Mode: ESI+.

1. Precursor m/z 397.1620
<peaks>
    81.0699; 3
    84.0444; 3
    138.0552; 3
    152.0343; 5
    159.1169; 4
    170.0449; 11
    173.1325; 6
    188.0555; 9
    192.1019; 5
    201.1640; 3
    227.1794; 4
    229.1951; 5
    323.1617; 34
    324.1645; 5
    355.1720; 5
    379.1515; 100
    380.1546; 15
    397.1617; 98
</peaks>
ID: C21H26NaO6+; most likely C21H26O6 as [M+Na]+. No structure assigned. Estimated probability 0.93. Retention time: 328 s.
Fragment ions: m/z 173.1325 C13H17+; m/z 229.1951 C17H25+ (C4HNaO6 lost); m/z 323.1617 C19H24NaO3+ (C2H2O3 lost); m/z 379.1515 C21H24NaO5+ (H2O lost); m/z 397.1617 precursor

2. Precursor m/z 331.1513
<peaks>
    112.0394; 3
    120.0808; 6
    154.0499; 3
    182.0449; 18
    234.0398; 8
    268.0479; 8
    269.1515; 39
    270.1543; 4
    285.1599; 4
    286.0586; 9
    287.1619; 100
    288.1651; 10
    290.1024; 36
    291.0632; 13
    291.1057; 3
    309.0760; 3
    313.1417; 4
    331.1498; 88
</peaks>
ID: Ion formula C17H24NaO5+; adduct and structure open. This ion alone may not settle the call. Estimated probability 0.91. Retention time: 245 s.
Fragment ions: m/z 269.1515 C16H22NaO2+ (CH2O3 lost); m/z 287.1619 C16H24NaO3+ (CO2 lost); m/z 313.1417 C17H22NaO4+ (H2O lost); m/z 331.1498 precursor

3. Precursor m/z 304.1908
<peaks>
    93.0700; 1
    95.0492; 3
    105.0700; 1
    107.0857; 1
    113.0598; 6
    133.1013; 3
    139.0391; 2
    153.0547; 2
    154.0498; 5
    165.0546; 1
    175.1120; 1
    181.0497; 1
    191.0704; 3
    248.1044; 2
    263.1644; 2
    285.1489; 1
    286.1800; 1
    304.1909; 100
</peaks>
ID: Ion formula C18H26NO3+; adduct and structure open. Estimated probability 0.98. Retention time: 291 s.
Fragment ions: m/z 93.0700 C7H9+; m/z 95.0492 C6H7O+; m/z 105.0700 C8H9+ (C10H17NO3 lost); m/z 107.0857 C8H11+ (C10H15NO3 lost); m/z 113.0598 C6H9O2+ (C12H17NO lost); m/z 133.1013 C10H13+ (C8H13NO3 lost); m/z 139.0391 C7H7O3+ (C11H19N lost); m/z 153.0547 C8H9O3+ (C10H17N lost); m/z 154.0498 C7H8NO3+ (C11H18 lost); m/z 165.0546 C9H9O3+ (C9H17N lost); m/z 175.1120 C12H15O+ (C6H11NO2 lost); m/z 191.0704 C11H11O3+ (C7H15N lost); m/z 263.1644 C16H23O3+ (C2H3N lost); m/z 286.1800 C18H24NO2+ (H2O lost); m/z 304.1909 precursor

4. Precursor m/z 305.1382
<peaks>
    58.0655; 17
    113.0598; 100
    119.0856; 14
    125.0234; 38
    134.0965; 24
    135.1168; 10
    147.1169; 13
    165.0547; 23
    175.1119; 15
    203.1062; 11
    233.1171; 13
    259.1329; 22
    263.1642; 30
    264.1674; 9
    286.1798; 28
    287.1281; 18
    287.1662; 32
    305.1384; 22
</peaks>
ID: Ion formula C17H21O5+; adduct and structure open. Estimated probability 0.99. Retention time: 288 s.
Fragment ions: m/z 113.0598 C6H9O2+ (C11H12O3 lost); m/z 119.0856 C9H11+ (C8H10O5 lost); m/z 125.0234 C6H5O3+ (C11H16O2 lost); m/z 135.1168 C10H15+ (C7H6O5 lost); m/z 147.1169 C11H15+ (C6H6O5 lost); m/z 165.0547 C9H9O3+ (C8H12O2 lost); m/z 175.1119 C12H15O+ (C5H6O4 lost); m/z 203.1062 C13H15O2+ (C4H6O3 lost); m/z 233.1171 C14H17O3+ (C3H4O2 lost); m/z 259.1329 C16H19O3+ (CH2O2 lost); m/z 287.1281 C17H19O4+ (H2O lost); m/z 305.1384 precursor

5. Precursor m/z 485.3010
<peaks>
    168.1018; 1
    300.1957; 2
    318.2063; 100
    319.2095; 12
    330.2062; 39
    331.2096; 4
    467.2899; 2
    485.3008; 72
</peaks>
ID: C28H41N2O5+; most likely C28H40N2O5 as [M+H]+. No structure assigned. Estimated probability 0.78. Retention time: 357 s.
Structure candidates for C28H40N2O5 [M+H]+, most likely first: CCC1CN2CCc3cc(OC)c(OC)c(O)c3C2CC1CC1NCCC2CC(=O)C(OC)=CC21 (in silico) (0.08); CCC1CN2CCc3c(cc(OC)c(OC)c3O)C2CC1CC1NCCC2CC(=O)C(OC)=CC21 (in silico) (0.06); other (0.86)
Fragment ions: m/z 318.2063 C19H28NO3+ (C9H13NO2 lost); m/z 330.2062 C20H28NO3+ (C8H13NO2 lost); m/z 485.3008 precursor

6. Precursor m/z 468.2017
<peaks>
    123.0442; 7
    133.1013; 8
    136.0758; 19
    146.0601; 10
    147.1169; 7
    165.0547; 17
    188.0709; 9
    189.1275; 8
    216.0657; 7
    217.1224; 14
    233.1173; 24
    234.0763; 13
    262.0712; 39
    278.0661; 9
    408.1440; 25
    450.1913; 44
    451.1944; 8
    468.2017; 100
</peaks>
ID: C26H30NO7+; most likely C26H29NO7 as [M+H]+. No structure assigned. Estimated probability 0.77. Retention time: 244 s.
Fragment ions: m/z 123.0442 C7H7O2+; m/z 133.1013 C10H13+; m/z 136.0758 C8H10NO+; m/z 146.0601 C9H8NO+; m/z 147.1169 C11H15+; m/z 165.0547 C9H9O3+; m/z 188.0709 C11H10NO2+; m/z 189.1275 C13H17O+; m/z 216.0657 C12H10NO3+; m/z 217.1224 C14H17O2+; m/z 233.1173 C14H17O3+; m/z 234.0763 C12H12NO4+; m/z 262.0712 C13H12NO5+; m/z 278.0661 C13H12NO6+ (C13H18O lost); m/z 408.1440 C23H22NO6+ (C3H8O lost); m/z 450.1913 C26H28NO6+ (H2O lost); m/z 468.2017 precursor

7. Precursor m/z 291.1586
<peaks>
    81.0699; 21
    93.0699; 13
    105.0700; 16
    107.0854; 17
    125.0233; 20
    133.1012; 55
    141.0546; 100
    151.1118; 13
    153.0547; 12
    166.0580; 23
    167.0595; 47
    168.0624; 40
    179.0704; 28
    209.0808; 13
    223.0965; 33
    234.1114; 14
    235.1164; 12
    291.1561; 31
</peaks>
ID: Ion formula C17H23O4+; adduct and structure open. Class: Pyrans. Estimated probability 1.00. Retention time: 318 s.
Fragment ions: m/z 81.0699 C6H9+; m/z 93.0699 C7H9+ (C10H14O4 lost); m/z 105.0700 C8H9+ (C9H14O4 lost); m/z 107.0854 C8H11+ (C9H12O4 lost); m/z 125.0233 C6H5O3+ (C11H18O lost); m/z 133.1012 C10H13+ (C7H10O4 lost); m/z 141.0546 C7H9O3+ (C10H14O lost); m/z 151.1118 C10H15O+ (C7H8O3 lost); m/z 153.0547 C8H9O3+ (C9H14O lost); m/z 179.0704 C10H11O3+ (C7H12O lost); m/z 209.0808 C11H13O4+ (C6H10 lost); m/z 223.0965 C12H15O4+ (C5H8 lost); m/z 291.1561 precursor

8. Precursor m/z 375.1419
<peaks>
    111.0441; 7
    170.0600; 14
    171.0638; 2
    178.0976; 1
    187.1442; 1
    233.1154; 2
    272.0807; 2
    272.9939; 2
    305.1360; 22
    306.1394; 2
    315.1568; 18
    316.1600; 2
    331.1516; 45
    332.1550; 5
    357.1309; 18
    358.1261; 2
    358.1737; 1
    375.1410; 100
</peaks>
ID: C18H24NaO7+; most likely C18H24O7 as [M+Na]+. No structure assigned. Estimated probability 0.94. Retention time: 237 s.
Fragment ions: m/z 111.0441 C6H7O2+; m/z 305.1360 C15H22NaO5+ (C3H2O2 lost); m/z 331.1516 C17H24NaO5+ (CO2 lost); m/z 357.1309 C18H22NaO6+ (H2O lost); m/z 375.1410 precursor

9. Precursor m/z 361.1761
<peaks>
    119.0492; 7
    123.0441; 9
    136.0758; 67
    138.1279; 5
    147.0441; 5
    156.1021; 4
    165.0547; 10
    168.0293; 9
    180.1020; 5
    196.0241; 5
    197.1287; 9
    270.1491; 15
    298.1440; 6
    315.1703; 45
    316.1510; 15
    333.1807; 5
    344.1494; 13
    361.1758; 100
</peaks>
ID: Tentative composition C19H25N2O5+. Estimated probability 0.56. Retention time: 224 s.
Fragment ions: m/z 119.0492 C8H7O+; m/z 123.0441 C7H7O2+; m/z 136.0758 C8H10NO+; m/z 138.1279 C9H16N+; m/z 147.0441 C9H7O2+; m/z 156.1021 C8H14NO2+; m/z 165.0547 C9H9O3+ (C10H16N2O2 lost); m/z 168.0293 C7H6NO4+ (C12H19NO lost); m/z 180.1020 C10H14NO2+ (C9H11NO3 lost); m/z 196.0241 C8H6NO5+ (C11H19N lost); m/z 197.1287 C10H17N2O2+ (C9H8O3 lost); m/z 270.1491 C17H20NO2+ (C2H5NO3 lost); m/z 298.1440 C18H20NO3+ (CH5NO2 lost); m/z 315.1703 C18H23N2O3+ (CH2O2 lost); m/z 333.1807 C18H25N2O4+ (CO lost); m/z 344.1494 C19H22NO5+ (NH3 lost); m/z 361.1758 precursor

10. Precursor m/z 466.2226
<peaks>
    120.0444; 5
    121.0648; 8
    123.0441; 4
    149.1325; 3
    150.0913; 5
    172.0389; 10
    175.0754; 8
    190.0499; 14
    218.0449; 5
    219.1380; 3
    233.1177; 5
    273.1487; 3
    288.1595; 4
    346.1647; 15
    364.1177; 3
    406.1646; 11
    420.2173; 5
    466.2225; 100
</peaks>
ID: C27H32NO6+; most likely C27H31NO6 as [M+H]+. No structure assigned. Estimated probability 0.83. Retention time: 352 s.
Fragment ions: m/z 120.0444 C7H6NO+; m/z 121.0648 C8H9O+; m/z 123.0441 C7H7O2+; m/z 149.1325 C11H17+; m/z 150.0913 C9H12NO+; m/z 172.0389 C10H6NO2+; m/z 175.0754 C11H11O2+; m/z 190.0499 C10H8NO3+; m/z 218.0449 C11H8NO4+; m/z 219.1380 C14H19O2+; m/z 233.1177 C14H17O3+; m/z 273.1487 C17H21O3+ (C10H11NO3 lost); m/z 288.1595 C17H22NO3+ (C10H10O3 lost); m/z 346.1647 C19H24NO5+ (C8H8O lost); m/z 364.1177 C21H18NO5+ (C6H14O lost); m/z 406.1646 C24H24NO5+ (C3H8O lost); m/z 420.2173 C26H30NO4+ (CH2O2 lost); m/z 466.2225 precursor

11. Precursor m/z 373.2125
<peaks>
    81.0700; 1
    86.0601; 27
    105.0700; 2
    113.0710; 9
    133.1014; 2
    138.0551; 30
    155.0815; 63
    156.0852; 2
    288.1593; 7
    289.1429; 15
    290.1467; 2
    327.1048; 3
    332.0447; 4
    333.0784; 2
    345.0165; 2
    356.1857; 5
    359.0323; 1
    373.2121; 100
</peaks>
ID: Tentative composition C21H29N2O4+. Estimated probability 0.67. Retention time: 307 s.
Fragment ions: m/z 86.0601 C4H8NO+; m/z 113.0710 C5H9N2O+; m/z 138.0551 C7H8NO2+; m/z 155.0815 C7H11N2O2+; m/z 288.1593 C17H22NO3+ (C4H7NO lost); m/z 289.1429 C17H21O4+ (C4H8N2 lost); m/z 356.1857 C21H26NO4+ (NH3 lost); m/z 373.2121 precursor

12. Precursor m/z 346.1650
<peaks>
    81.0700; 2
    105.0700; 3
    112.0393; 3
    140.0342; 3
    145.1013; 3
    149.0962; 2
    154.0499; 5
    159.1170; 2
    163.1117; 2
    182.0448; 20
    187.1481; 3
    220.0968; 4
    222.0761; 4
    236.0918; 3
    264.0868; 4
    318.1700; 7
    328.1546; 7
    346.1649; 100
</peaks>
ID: Ion formula C19H24NO5+; adduct and structure open. Estimated probability 1.00. Retention time: 243 s.
Fragment ions: m/z 81.0700 C6H9+; m/z 105.0700 C8H9+; m/z 112.0393 C5H6NO2+; m/z 140.0342 C6H6NO3+; m/z 145.1013 C11H13+; m/z 149.0962 C10H13O+ (C9H11NO4 lost); m/z 154.0499 C7H8NO3+ (C12H16O2 lost); m/z 159.1170 C12H15+ (C7H9NO5 lost); m/z 163.1117 C11H15O+ (C8H9NO4 lost); m/z 182.0448 C8H8NO4+ (C11H16O lost); m/z 187.1481 C14H19+ (C5H5NO5 lost); m/z 220.0968 C12H14NO3+ (C7H10O2 lost); m/z 222.0761 C11H12NO4+ (C8H12O lost); m/z 236.0918 C12H14NO4+ (C7H10O lost); m/z 264.0868 C13H14NO5+ (C6H10 lost); m/z 318.1700 C18H24NO4+ (CO lost); m/z 328.1546 C19H22NO4+ (H2O lost); m/z 346.1649 precursor

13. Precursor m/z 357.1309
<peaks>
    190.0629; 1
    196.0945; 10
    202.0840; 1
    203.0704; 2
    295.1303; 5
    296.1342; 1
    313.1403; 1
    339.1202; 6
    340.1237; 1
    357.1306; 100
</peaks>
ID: C18H22NaO6+; most likely C18H22O6 as [M+Na]+. No structure assigned. Estimated probability 0.96. Retention time: 268 s.
Structure candidates for C18H22O6 [M+Na]+, most likely first: CC1CCCC(=O)CCC(O)C=Cc2cc(O)cc(O)c2C(=O)O1 (0.06); 6'-hydroxypestalotiopsone C, CC(O)CCCCCc1cc(=O)c2c(CC(=O)O)cc(O)cc2o1 (0.04); other (0.90)
Fragment ions: m/z 203.0704 C12H11O3+ (C6H11NaO3 lost); m/z 295.1303 C17H20NaO3+ (CH2O3 lost); m/z 313.1403 C17H22NaO4+ (CO2 lost); m/z 339.1202 C18H20NaO5+ (H2O lost); m/z 357.1306 precursor

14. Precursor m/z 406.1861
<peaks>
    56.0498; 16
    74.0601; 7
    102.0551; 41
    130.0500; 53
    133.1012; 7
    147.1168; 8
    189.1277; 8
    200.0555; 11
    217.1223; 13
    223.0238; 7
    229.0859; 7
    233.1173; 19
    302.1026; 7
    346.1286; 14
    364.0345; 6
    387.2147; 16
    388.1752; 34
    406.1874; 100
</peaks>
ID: C21H28NO7+; most likely C21H27NO7 as [M+H]+. No structure assigned. Estimated probability 0.96. Retention time: 212 s.
Fragment ions: m/z 56.0498 C3H6N+; m/z 74.0601 C3H8NO+; m/z 102.0551 C4H8NO2+; m/z 130.0500 C5H8NO3+; m/z 133.1012 C10H13+; m/z 147.1168 C11H15+; m/z 189.1277 C13H17O+; m/z 200.0555 C8H10NO5+; m/z 217.1223 C14H17O2+ (C7H11NO5 lost); m/z 223.0238 C10H7O6+ (C11H21NO lost); m/z 229.0859 C14H13O3+ (C7H15NO4 lost); m/z 233.1173 C14H17O3+ (C7H11NO4 lost); m/z 302.1026 C16H16NO5+ (C5H12O2 lost); m/z 346.1286 C18H20NO6+ (C3H8O lost); m/z 388.1752 C21H26NO6+ (H2O lost); m/z 406.1874 precursor

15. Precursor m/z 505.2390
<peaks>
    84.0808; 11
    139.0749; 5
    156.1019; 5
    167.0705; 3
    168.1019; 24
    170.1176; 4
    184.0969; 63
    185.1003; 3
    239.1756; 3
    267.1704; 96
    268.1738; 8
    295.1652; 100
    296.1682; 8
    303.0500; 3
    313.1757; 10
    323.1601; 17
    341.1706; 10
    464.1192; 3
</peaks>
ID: Formula only (level 4): C22H36N2O11, [M+H]+. Retention time: 214 s.
Fragment ions: m/z 84.0808 C5H10N+; m/z 139.0749 C8H11O2+; m/z 156.1019 C8H14NO2+; m/z 168.1019 C9H14NO2+; m/z 170.1176 C9H16NO2+; m/z 184.0969 C9H14NO3+; m/z 267.1704 C14H23N2O3+; m/z 295.1652 C15H23N2O4+; m/z 313.1757 C15H25N2O5+ (C7H12O6 lost); m/z 323.1601 C16H23N2O5+ (C6H14O6 lost); m/z 341.1706 C16H25N2O6+ (C6H12O5 lost)

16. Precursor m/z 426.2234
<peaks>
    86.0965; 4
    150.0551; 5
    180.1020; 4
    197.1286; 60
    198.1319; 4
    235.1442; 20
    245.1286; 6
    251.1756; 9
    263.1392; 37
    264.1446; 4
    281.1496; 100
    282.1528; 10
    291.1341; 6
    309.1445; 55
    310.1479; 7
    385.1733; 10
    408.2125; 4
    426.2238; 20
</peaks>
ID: Tentative composition C20H32N3O7+. Estimated probability 0.77. Retention time: 231 s.
Fragment ions: m/z 86.0965 C5H12N+; m/z 150.0551 C8H8NO2+; m/z 197.1286 C10H17N2O2+; m/z 235.1442 C13H19N2O2+ (C7H13NO5 lost); m/z 245.1286 C14H17N2O2+ (C6H15NO5 lost); m/z 251.1756 C14H23N2O2+ (C6H9NO5 lost); m/z 263.1392 C14H19N2O3+ (C6H13NO4 lost); m/z 281.1496 C14H21N2O4+ (C6H11NO3 lost); m/z 291.1341 C15H19N2O4+ (C5H13NO3 lost); m/z 309.1445 C15H21N2O5+ (C5H11NO2 lost); m/z 426.2238 precursor

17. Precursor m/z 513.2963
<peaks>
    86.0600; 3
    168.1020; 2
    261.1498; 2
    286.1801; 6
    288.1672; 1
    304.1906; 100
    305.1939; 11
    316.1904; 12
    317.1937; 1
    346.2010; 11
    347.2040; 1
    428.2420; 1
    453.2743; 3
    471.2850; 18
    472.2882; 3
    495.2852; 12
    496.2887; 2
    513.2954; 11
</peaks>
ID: Ion formula C29H41N2O6+; adduct and structure open. Estimated probability 0.94. Retention time: 353 s.
Fragment ions: m/z 286.1801 C18H24NO2+; m/z 304.1906 C18H26NO3+; m/z 316.1904 C19H26NO3+ (C10H15NO3 lost); m/z 346.2010 C20H28NO4+ (C9H13NO2 lost); m/z 471.2850 C27H39N2O5+ (C2H2O lost); m/z 495.2852 C29H39N2O5+ (H2O lost); m/z 513.2954 precursor

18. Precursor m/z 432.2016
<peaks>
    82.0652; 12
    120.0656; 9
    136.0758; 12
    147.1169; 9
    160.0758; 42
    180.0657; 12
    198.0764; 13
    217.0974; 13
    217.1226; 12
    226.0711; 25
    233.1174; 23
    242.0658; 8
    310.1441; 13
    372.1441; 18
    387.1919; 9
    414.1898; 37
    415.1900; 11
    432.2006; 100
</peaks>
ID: Ion formula C23H30NO7+; adduct and structure open. Estimated probability 0.99. Retention time: 220 s.
Fragment ions: m/z 82.0652 C5H8N+; m/z 120.0656 C4H10NO3+; m/z 136.0758 C8H10NO+; m/z 147.1169 C11H15+; m/z 160.0758 C10H10NO+; m/z 180.0657 C9H10NO3+; m/z 198.0764 C9H12NO4+; m/z 217.1226 C14H17O2+; m/z 226.0711 C10H12NO5+; m/z 233.1174 C14H17O3+ (C9H13NO4 lost); m/z 242.0658 C10H12NO6+ (C13H18O lost); m/z 310.1441 C19H20NO3+ (C4H10O4 lost); m/z 372.1441 C20H22NO6+ (C3H8O lost); m/z 432.2006 precursor

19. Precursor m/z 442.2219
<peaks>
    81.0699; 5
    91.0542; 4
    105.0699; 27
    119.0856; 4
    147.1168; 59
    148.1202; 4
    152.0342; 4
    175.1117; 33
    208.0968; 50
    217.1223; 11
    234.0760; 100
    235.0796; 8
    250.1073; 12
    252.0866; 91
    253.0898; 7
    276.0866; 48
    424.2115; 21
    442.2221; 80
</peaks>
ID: Ion formula C25H32NO6+; adduct and structure open. Estimated probability 0.99. Retention time: 340 s.
Fragment ions: m/z 81.0699 C6H9+; m/z 91.0542 C7H7+; m/z 105.0699 C8H9+; m/z 119.0856 C9H11+; m/z 147.1168 C11H15+; m/z 152.0342 C7H6NO3+; m/z 175.1117 C12H15O+; m/z 208.0968 C11H14NO3+; m/z 217.1223 C14H17O2+; m/z 234.0760 C12H12NO4+; m/z 250.1073 C13H16NO4+ (C12H16O2 lost); m/z 252.0866 C12H14NO5+ (C13H18O lost); m/z 276.0866 C14H14NO5+ (C11H18O lost); m/z 424.2115 C25H30NO5+ (H2O lost); m/z 442.2221 precursor

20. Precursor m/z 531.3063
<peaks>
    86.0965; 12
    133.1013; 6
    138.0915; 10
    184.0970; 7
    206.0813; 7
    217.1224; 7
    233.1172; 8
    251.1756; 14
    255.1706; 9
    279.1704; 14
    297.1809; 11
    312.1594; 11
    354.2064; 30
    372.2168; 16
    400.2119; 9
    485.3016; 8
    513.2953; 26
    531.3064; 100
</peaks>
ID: C29H43N2O7+; most likely C29H42N2O7 as [M+H]+. No structure assigned. Estimated probability 0.87. Retention time: 311 s.
Fragment ions: m/z 86.0965 C5H12N+; m/z 133.1013 C10H13+; m/z 138.0915 C8H12NO+; m/z 184.0970 C9H14NO3+; m/z 206.0813 C11H12NO3+; m/z 217.1224 C14H17O2+; m/z 233.1172 C14H17O3+; m/z 251.1756 C14H23N2O2+; m/z 255.1706 C13H23N2O3+; m/z 279.1704 C15H23N2O3+; m/z 297.1809 C15H25N2O4+; m/z 312.1594 C19H22NO3+; m/z 354.2064 C22H28NO3+ (C7H15NO4 lost); m/z 372.2168 C22H30NO4+ (C7H13NO3 lost); m/z 400.2119 C23H30NO5+ (C6H13NO2 lost); m/z 485.3016 C28H41N2O5+ (CH2O2 lost); m/z 513.2953 C29H41N2O6+ (H2O lost); m/z 531.3064 precursor

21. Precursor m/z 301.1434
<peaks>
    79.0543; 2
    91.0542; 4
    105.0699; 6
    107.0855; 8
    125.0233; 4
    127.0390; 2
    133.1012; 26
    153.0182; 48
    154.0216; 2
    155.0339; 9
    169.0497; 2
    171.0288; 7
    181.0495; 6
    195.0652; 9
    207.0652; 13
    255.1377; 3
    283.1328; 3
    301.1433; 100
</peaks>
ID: Ion formula C18H21O4+; adduct and structure open. Estimated probability 1.00. Retention time: 324 s.
Fragment ions: m/z 91.0542 C7H7+; m/z 105.0699 C8H9+ (C10H12O4 lost); m/z 107.0855 C8H11+ (C10H10O4 lost); m/z 125.0233 C6H5O3+ (C12H16O lost); m/z 133.1012 C10H13+ (C8H8O4 lost); m/z 153.0182 C7H5O4+ (C11H16 lost); m/z 155.0339 C7H7O4+ (C11H14 lost); m/z 169.0497 C8H9O4+ (C10H12 lost); m/z 181.0495 C9H9O4+ (C9H12 lost); m/z 195.0652 C10H11O4+ (C8H10 lost); m/z 207.0652 C11H11O4+ (C7H10 lost); m/z 255.1377 C17H19O2+ (CH2O2 lost); m/z 283.1328 C18H19O3+ (H2O lost); m/z 301.1433 precursor

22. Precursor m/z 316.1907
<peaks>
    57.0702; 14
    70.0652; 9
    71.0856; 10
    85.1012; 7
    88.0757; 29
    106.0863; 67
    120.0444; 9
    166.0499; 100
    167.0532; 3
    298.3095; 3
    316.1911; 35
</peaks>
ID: Tentative composition C19H26NO3+. Estimated probability 0.61. Retention time: 368 s.
Fragment ions: m/z 57.0702 C4H9+; m/z 70.0652 C4H8N+; m/z 71.0856 C5H11+; m/z 85.1012 C6H13+; m/z 88.0757 C4H10NO+; m/z 106.0863 C4H12NO2+; m/z 120.0444 C7H6NO+ (C12H20O2 lost); m/z 166.0499 C8H8NO3+ (C11H18 lost); m/z 316.1911 precursor

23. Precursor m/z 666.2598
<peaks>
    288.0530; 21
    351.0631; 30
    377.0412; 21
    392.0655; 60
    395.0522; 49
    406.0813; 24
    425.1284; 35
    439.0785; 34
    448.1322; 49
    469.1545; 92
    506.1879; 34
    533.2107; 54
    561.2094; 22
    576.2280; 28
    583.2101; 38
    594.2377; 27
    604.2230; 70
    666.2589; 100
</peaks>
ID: Level 4: C31H34F2N9O6+. Retention time: 330 s.
Fragment ions: m/z 288.0530 C12H7FN5O3+; m/z 533.2107 C28H27F2N6O3+ (C3H7N3O3 lost); m/z 561.2094 C26H27N9O6+•; m/z 604.2230 C29H28F2N9O4+ (C2H6O2 lost); m/z 666.2589 precursor

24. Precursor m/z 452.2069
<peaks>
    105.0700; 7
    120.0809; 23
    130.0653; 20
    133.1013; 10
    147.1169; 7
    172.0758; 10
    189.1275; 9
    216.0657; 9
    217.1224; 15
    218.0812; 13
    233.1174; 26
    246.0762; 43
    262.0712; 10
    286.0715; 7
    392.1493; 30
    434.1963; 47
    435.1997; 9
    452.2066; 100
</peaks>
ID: Ion formula C26H30NO6+; adduct and structure open. Estimated probability 0.97. Retention time: 281 s.
Fragment ions: m/z 105.0700 C8H9+; m/z 120.0809 C8H10N+; m/z 130.0653 C9H8N+; m/z 133.1013 C10H13+; m/z 147.1169 C11H15+; m/z 172.0758 C11H10NO+; m/z 189.1275 C13H17O+; m/z 216.0657 C12H10NO3+; m/z 217.1224 C14H17O2+; m/z 218.0812 C12H12NO3+; m/z 233.1174 C14H17O3+; m/z 246.0762 C13H12NO4+; m/z 262.0712 C13H12NO5+ (C13H18O lost); m/z 286.0715 C15H12NO5+ (C11H18O lost); m/z 392.1493 C23H22NO5+ (C3H8O lost); m/z 434.1963 C26H28NO5+ (H2O lost); m/z 452.2066 precursor

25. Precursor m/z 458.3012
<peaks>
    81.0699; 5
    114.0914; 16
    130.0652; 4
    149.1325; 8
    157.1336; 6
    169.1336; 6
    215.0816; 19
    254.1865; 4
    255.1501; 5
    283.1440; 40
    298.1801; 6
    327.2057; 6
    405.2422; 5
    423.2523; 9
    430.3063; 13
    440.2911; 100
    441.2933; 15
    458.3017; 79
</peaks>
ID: Ion formula C26H40N3O4+; adduct and structure open. Estimated probability 0.96. Retention time: 270 s.
Fragment ions: m/z 81.0699 C6H9+; m/z 114.0914 C6H12NO+; m/z 130.0652 C9H8N+; m/z 149.1325 C11H17+; m/z 157.1336 C8H17N2O+; m/z 169.1336 C9H17N2O+; m/z 215.0816 C12H11N2O2+; m/z 254.1865 C13H24N3O2+; m/z 255.1501 C16H19N2O+; m/z 283.1440 C17H19N2O2+ (C9H21NO2 lost); m/z 298.1801 C19H24NO2+ (C7H16N2O2 lost); m/z 430.3063 C25H40N3O3+ (CO lost); m/z 440.2911 C26H38N3O3+ (H2O lost); m/z 458.3017 precursor

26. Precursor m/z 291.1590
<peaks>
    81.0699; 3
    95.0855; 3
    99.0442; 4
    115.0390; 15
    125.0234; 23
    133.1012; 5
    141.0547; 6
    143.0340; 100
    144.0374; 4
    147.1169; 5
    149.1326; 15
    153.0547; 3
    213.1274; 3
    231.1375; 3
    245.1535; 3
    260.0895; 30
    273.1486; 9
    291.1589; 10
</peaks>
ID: Ion formula C17H23O4+; adduct and structure open. Estimated probability 0.99. Retention time: 245 s.
Fragment ions: m/z 99.0442 C5H7O2+ (C12H16O2 lost); m/z 115.0390 C5H7O3+ (C12H16O lost); m/z 125.0234 C6H5O3+ (C11H18O lost); m/z 133.1012 C10H13+ (C7H10O4 lost); m/z 141.0547 C7H9O3+ (C10H14O lost); m/z 143.0340 C6H7O4+ (C11H16 lost); m/z 147.1169 C11H15+ (C6H8O4 lost); m/z 149.1326 C11H17+ (C6H6O4 lost); m/z 273.1486 C17H21O3+ (H2O lost); m/z 291.1589 precursor

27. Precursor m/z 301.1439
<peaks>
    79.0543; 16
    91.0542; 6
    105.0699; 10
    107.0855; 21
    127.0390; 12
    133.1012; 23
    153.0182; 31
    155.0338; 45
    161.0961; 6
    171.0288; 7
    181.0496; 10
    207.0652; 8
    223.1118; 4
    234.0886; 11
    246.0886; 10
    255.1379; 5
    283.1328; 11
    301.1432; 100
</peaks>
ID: Ion formula C18H21O4+; adduct and structure open. Estimated probability 1.00. Retention time: 217 s.
Fragment ions: m/z 79.0543 C6H7+; m/z 91.0542 C7H7+; m/z 105.0699 C8H9+ (C10H12O4 lost); m/z 107.0855 C8H11+ (C10H10O4 lost); m/z 127.0390 C6H7O3+ (C12H14O lost); m/z 133.1012 C10H13+ (C8H8O4 lost); m/z 153.0182 C7H5O4+ (C11H16 lost); m/z 155.0338 C7H7O4+ (C11H14 lost); m/z 161.0961 C11H13O+ (C7H8O3 lost); m/z 181.0496 C9H9O4+ (C9H12 lost); m/z 207.0652 C11H11O4+ (C7H10 lost); m/z 223.1118 C16H15O+ (C2H6O3 lost); m/z 234.0886 C13H14O4+•; m/z 246.0886 C14H14O4+•; m/z 255.1379 C17H19O2+ (CH2O2 lost); m/z 283.1328 C18H19O3+ (H2O lost); m/z 301.1432 precursor

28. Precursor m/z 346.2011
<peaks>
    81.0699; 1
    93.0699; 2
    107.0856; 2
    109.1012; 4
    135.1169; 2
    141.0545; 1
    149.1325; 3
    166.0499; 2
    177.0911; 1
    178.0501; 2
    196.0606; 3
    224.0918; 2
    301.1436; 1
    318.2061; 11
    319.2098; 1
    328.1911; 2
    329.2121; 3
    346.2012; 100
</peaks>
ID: Ion formula C20H28NO4+; adduct and structure open. Estimated probability 1.00. Retention time: 329 s.
Fragment ions: m/z 81.0699 C6H9+; m/z 93.0699 C7H9+; m/z 107.0856 C8H11+; m/z 109.1012 C8H13+; m/z 135.1169 C10H15+; m/z 141.0545 C7H9O3+; m/z 149.1325 C11H17+ (C9H11NO4 lost); m/z 166.0499 C8H8NO3+ (C12H20O lost); m/z 177.0911 C11H13O2+ (C9H15NO2 lost); m/z 178.0501 C9H8NO3+ (C11H20O lost); m/z 196.0606 C9H10NO4+ (C11H18 lost); m/z 224.0918 C11H14NO4+ (C9H14 lost); m/z 301.1436 C18H21O4+ (C2H7N lost); m/z 318.2061 C19H28NO3+ (CO lost); m/z 328.1911 C20H26NO3+ (H2O lost); m/z 346.2012 precursor

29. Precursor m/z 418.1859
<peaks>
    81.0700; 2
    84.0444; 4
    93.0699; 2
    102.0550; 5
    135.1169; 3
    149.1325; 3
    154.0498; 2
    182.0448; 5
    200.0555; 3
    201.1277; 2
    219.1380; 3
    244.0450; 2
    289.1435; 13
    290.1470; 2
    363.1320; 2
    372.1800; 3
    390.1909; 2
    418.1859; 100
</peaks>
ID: C22H28NO7+; most likely C22H27NO7 as [M+H]+. No structure assigned. Estimated probability 0.87. Retention time: 312 s.
Fragment ions: m/z 81.0700 C6H9+; m/z 84.0444 C4H6NO+; m/z 93.0699 C7H9+; m/z 102.0550 C4H8NO2+; m/z 135.1169 C10H15+; m/z 149.1325 C11H17+; m/z 154.0498 C7H8NO3+; m/z 182.0448 C8H8NO4+; m/z 200.0555 C8H10NO5+; m/z 201.1277 C14H17O+; m/z 219.1380 C14H19O2+ (C8H9NO5 lost); m/z 244.0450 C9H10NO7+ (C13H18 lost); m/z 289.1435 C17H21O4+ (C5H7NO3 lost); m/z 363.1320 C18H21NO7+•; m/z 372.1800 C21H26NO5+ (CH2O2 lost); m/z 390.1909 C21H28NO6+ (CO lost); m/z 418.1859 precursor

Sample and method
Species: Alternaria
Mass spectrometer: Q Exactive
Study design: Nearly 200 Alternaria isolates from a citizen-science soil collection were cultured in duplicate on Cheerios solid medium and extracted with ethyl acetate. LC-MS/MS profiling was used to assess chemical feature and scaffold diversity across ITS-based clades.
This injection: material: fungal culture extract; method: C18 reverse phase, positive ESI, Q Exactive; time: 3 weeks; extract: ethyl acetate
Title: Chemical and Genetic Fungal Diversity
Keywords: LCMS, ALTERNARIA
